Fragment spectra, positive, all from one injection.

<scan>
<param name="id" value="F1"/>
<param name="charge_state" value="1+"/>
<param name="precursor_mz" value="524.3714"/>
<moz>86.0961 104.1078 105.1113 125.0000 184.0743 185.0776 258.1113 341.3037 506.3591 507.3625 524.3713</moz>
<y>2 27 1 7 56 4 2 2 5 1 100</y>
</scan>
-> Lipid: LPC 18:0 (C26H54NO7P, [M+H]+). Eluted at 551 s.

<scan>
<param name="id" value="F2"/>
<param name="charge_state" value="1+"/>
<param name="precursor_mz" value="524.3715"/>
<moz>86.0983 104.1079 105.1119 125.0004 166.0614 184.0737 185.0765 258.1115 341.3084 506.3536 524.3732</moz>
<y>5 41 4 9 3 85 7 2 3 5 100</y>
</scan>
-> lysophosphatidylcholine; LPC 18:0; C26H54NO7P; [M+H]+. The spectrum gives chain length, not branching or attachment site. Eluted at 552 s.

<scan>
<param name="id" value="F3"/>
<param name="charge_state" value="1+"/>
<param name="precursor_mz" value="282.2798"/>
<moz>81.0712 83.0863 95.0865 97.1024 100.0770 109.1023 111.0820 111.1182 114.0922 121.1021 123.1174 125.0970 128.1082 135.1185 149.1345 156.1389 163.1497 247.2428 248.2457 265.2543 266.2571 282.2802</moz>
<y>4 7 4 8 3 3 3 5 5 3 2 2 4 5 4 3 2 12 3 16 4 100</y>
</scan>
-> The ion is C18H36NO+. Class: Fatty Acyls. Eluted at 614 s.

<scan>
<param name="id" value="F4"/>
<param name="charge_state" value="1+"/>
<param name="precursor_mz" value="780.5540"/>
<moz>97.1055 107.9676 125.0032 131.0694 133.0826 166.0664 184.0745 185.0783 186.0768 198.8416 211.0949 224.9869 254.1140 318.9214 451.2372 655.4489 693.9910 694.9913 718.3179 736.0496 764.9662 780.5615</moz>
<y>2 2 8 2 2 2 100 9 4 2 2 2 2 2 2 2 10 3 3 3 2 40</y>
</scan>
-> Fragments are those of a phosphatidylcholine. Mass fits PC 36:5, C44H78NO8P, as [M+H]+. Eluted at 639 s.

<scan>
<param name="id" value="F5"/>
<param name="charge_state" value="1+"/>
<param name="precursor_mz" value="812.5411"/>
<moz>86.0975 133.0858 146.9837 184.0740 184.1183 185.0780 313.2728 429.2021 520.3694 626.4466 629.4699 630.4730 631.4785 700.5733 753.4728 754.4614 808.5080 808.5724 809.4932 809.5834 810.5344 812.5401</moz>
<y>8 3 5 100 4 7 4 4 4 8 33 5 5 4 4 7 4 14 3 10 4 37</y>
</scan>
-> The ion is C42H80NNaO10P+. This ion alone may not settle the call. Eluted at 641 s.

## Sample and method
Organism or sample type: Mus musculus
Instrument: maXis 4G
Study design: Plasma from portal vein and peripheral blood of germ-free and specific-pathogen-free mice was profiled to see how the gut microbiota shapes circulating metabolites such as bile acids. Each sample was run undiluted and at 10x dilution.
This injection: extract: methanol; material: portal vein blood plasma; dose: 10x dilution; setting: germ-free
Dataset: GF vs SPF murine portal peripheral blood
